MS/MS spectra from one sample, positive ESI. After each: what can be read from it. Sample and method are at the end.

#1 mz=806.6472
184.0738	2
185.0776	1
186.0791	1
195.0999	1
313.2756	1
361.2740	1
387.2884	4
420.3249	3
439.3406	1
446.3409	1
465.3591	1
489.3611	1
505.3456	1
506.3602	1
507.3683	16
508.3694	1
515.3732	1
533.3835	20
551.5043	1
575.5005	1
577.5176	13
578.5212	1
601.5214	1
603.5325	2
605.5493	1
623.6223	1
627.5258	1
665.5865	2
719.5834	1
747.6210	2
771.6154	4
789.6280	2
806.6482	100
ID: [M+Na]+ of HexCer 40:1;O2, C46H89NO8. This ion alone may not settle the call. RT 472 s.

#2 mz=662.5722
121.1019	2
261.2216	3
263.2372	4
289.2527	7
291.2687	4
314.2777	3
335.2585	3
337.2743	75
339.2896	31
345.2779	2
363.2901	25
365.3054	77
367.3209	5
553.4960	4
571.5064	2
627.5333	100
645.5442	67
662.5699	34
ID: [M+NH4]+ of DG 38:4, C41H72O5 (rule-based lipid annotation). Sum composition; the individual chains are not resolved. RT 461 s.

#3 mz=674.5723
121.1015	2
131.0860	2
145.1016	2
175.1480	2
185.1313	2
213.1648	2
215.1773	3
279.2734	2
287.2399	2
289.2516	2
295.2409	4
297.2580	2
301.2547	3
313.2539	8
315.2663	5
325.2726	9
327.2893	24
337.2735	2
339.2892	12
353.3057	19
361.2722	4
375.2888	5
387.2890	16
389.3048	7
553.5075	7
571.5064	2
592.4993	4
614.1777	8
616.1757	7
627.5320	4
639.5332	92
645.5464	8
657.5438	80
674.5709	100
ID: Peaks explained: 657.5438 C42H73O5+, 639.5332 C42H71O4+, 327.2893 C20H39O3+. Fragments are those of a diacylglycerol. Mass fits DG 39:5, C42H72O5, as [M+NH4]+. Only the total of carbons and double bonds is known. RT 464 s.

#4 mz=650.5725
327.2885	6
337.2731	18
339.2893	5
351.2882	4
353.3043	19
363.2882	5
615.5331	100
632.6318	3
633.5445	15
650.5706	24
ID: C40H76NO5+; most likely C40H72O5 as [M+NH4]+. No structure assigned. RT 474 s.

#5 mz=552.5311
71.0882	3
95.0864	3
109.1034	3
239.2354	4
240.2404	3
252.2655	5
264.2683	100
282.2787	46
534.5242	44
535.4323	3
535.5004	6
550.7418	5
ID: Assigned ions: 534.5242 C35H68NO2+, 282.2787 C18H36NO+, 264.2683 C18H34N+. C35H70NO3+; most likely C35H69NO3 as [M+H]+. No structure assigned. RT 463 s.

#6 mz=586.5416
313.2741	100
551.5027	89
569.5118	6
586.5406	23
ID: Assigned ions: 551.5027 C35H67O4+, 313.2741 C19H37O3+. diacylglycerol; DG 16:0_16:0; C35H68O5; [M+NH4]+. Branching and the place of the chain on the backbone are not determined. RT 463 s.

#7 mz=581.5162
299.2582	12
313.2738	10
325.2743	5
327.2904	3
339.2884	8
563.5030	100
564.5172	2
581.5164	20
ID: Peaks explained: 563.5030 C36H67O4+, 339.2884 C21H39O3+, 313.2738 C19H37O3+, 299.2582 C18H35O3+. C36H69O5+; most likely C36H68O5 as [M+H]+. No structure assigned. RT 463 s.

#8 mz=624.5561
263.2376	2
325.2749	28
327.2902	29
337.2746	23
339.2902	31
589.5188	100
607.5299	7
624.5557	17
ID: DG 35:2, C38H70O5, [M+NH4]+; diacylglycerol by its class-specific fragments. RT 464 s.

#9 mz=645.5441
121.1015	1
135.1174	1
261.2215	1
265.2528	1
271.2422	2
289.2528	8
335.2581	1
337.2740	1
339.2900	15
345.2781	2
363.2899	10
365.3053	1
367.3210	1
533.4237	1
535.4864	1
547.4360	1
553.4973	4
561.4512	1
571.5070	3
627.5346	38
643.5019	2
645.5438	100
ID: Ion formula C41H73O5+; adduct and structure open. Class: Glycerolipids. RT 464 s.

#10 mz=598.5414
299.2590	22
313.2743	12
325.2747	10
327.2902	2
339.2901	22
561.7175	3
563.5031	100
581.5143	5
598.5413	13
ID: DG 33:1, C36H68O5, [M+NH4]+; diacylglycerol by its class-specific fragments. Only the total of carbons and double bonds is known. RT 461 s.

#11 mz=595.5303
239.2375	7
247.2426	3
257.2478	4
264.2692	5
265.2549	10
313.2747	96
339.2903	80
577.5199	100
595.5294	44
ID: Fragment formulas: 577.5199 C37H69O4+, 339.2903 C21H39O3+, 313.2747 C19H37O3+. Tentative composition C37H71O5+. RT 471 s.

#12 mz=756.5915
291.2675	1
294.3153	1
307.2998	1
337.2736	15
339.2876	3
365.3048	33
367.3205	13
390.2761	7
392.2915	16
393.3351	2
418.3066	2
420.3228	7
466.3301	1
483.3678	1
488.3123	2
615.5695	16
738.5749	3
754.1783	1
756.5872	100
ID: [M+H]+ of PE O-38:3, C43H82NO7P. RT 462 s.

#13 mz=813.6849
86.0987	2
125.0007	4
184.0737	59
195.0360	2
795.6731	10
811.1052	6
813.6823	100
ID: Lipid: SM 42:2;O2 (C47H93N2O6P, [M+H]+). Only the total of carbons and double bonds is known. RT 465 s.

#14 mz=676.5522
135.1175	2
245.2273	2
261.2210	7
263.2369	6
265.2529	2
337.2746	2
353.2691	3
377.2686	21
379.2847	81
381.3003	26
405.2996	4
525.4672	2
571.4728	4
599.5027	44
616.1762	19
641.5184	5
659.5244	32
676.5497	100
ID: Fragments: 659.5244 C41H71O6+, 599.5027 C39H67O4+, 381.3003 C23H41O4+, 379.2847 C23H39O4+. Tentative composition C41H74NO6+. RT 461 s.

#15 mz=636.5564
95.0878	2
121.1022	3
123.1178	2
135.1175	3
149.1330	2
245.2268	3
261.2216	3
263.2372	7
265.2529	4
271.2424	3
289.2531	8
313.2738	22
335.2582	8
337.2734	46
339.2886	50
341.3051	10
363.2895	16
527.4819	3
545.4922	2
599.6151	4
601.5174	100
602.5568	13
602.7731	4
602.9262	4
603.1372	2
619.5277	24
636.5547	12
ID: Peaks explained: 619.5277 C39H71O5+, 601.5174 C39H69O4+, 363.2895 C23H39O3+, 339.2886 C21H39O3+, 337.2734 C21H37O3+, 313.2738 C19H37O3+. DG 36:3, C39H70O5, [M+NH4]+; diacylglycerol by its class-specific fragments. Sum composition; the individual chains are not resolved. RT 464 s.

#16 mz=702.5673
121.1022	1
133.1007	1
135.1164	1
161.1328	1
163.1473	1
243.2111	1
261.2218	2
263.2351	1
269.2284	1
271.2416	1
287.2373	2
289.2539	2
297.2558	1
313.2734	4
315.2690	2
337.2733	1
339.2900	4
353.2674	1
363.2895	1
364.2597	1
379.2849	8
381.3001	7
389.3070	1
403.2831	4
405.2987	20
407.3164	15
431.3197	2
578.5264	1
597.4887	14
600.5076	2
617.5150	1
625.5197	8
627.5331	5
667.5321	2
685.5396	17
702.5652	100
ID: Fragments: 685.5396 C43H73O6+, 625.5197 C41H69O4+, 597.4887 C39H65O4+, 407.3164 C25H43O4+, 405.2987 C25H41O4+, 379.2849 C23H39O4+. C43H76NO6+; most likely C43H72O6 as [M+NH4]+. No structure assigned. RT 472 s.

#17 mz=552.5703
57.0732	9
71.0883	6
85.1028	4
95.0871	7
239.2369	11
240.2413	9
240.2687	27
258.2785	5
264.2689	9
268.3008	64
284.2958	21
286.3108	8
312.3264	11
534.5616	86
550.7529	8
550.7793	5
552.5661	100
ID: C36H74NO2+; most likely C36H73NO2 as [M+H]+. No structure assigned. RT 476 s.
Ranked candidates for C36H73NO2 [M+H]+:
- N-[(2S,3R)-3-hydroxyoctadecan-2-yl]octadecanamide, CCCCCCCCCCCCCCCCCC(=O)NC(C)C(O)CCCCCCCCCCCCCCC (30%)
- N-(12-hydroxyoctadecyl)octadecanamide, CCCCCCCCCCCCCCCCCC(=O)NCCCCCCCCCCCC(O)CCCCCC (4%)
- none of these (66%)

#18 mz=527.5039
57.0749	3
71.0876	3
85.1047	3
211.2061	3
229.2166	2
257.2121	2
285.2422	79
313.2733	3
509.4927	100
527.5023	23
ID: Ion formula C33H67O4+; adduct and structure open. RT 468 s.

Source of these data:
Species: Homo sapiens
Material: white subcutaneous adipose tissue
Method: QTOF positive mode
Data set: Metabolomics Workbench ST000662 - GNPS - Lipidomics of hormone-sensitive lipase variants
